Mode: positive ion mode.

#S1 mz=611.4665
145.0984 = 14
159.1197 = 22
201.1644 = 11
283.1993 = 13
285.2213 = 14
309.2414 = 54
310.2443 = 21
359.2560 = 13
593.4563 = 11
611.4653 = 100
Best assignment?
Ion formula C39H63O5+; adduct and structure open. Estimated probability 0.95. RT 559 s.
Peak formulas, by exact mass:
m/z 611.4653 C39H63O5+ (precursor)
m/z 593.4563 C39H61O4+ (loss of H2O)
m/z 359.2560 C23H35O3+
m/z 309.2414 C19H33O3+
m/z 285.2213 C20H29O+
m/z 201.1644 C15H21+

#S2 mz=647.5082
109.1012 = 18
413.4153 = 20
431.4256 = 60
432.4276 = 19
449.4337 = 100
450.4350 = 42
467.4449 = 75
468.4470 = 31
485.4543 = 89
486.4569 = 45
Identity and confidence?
Ion C36H71O9+, likely [M+H]+ of C36H70O9; structure open. Class: Fatty Acyls. Estimated probability 0.97. RT 475 s.
Peak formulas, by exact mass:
m/z 485.4543 C30H61O4+ (loss of C6H10O5)
m/z 467.4449 C30H59O3+ (loss of C6H12O6)
m/z 449.4337 C30H57O2+ (loss of C6H14O7)
m/z 109.1012 C8H13+

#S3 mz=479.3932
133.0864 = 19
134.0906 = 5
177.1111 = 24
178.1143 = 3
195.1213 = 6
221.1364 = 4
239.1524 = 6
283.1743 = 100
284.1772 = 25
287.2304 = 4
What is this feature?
Ion C26H55O7+, likely [M+H]+ of C26H54O7; structure open. Estimated probability 0.93. RT 465 s.
Possible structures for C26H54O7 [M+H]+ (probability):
CCCCCCCCCCCCC(C)OCCOCCOCCOCCOCCOCCO (in silico) (0.12)
3,6,9,12,15,18-Hexaoxadotriacontan-1-ol, CCCCCCCCCCCCCCOCCOCCOCCOCCOCCOCCO (0.12)
other (0.76)
Peak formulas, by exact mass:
m/z 283.1743 C12H27O7+ (loss of C14H28)
m/z 195.1213 C8H19O5+

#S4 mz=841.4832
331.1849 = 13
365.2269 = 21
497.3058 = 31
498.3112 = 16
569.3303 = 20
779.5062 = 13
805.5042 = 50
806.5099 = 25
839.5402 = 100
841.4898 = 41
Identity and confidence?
No annotation. RT 522 s.

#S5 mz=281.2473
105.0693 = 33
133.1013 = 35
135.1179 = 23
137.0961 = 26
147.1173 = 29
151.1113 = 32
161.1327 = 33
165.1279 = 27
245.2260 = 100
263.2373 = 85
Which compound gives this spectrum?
Ion formula C18H33O2+; adduct and structure open. Estimated probability 1.00. RT 486 s.
Peak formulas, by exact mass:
m/z 263.2373 C18H31O+ (loss of H2O)
m/z 245.2260 C18H29+ (loss of 2 H2O)
m/z 165.1279 C11H17O+ (loss of C7H16O)
m/z 151.1113 C10H15O+ (loss of C8H18O)
m/z 147.1173 C11H15+ (loss of C7H18O2)
m/z 137.0961 C9H13O+ (loss of C9H20O)
m/z 133.1013 C10H13+ (loss of C8H20O2)
m/z 105.0693 C8H9+ (loss of C10H24O2)

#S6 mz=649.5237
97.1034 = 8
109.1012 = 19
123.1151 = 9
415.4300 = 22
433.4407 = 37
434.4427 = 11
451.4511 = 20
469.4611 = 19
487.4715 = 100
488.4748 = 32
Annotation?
Ion C36H73O9+, likely [M+H]+ of C36H72O9; structure open. Estimated probability 0.93. RT 460 s.
Possible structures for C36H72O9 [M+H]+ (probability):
1-(O-glucopyranosyl)-(1,3R,27S,29R)-triacontanetetrol, CC(O)CC(O)CCCCCCCCCCCCCCCCCCCCCCCC(O)CCOC1OC(CO)C(O)C(O)C1O (0.44)
other (0.56)
Peak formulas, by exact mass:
m/z 487.4715 C30H63O4+ (loss of C6H10O5)
m/z 469.4611 C30H61O3+ (loss of C6H12O6)
m/z 451.4511 C30H59O2+ (loss of C6H14O7)
m/z 109.1012 C8H13+

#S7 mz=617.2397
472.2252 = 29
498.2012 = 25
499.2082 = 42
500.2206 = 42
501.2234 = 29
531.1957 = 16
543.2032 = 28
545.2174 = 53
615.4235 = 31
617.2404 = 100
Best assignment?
Unknown. RT 521 s.

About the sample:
Sample origin: Cyanobacteria
Mass spectrometer: maXis
Data set: Cyanobacteria Plate 32 33 34
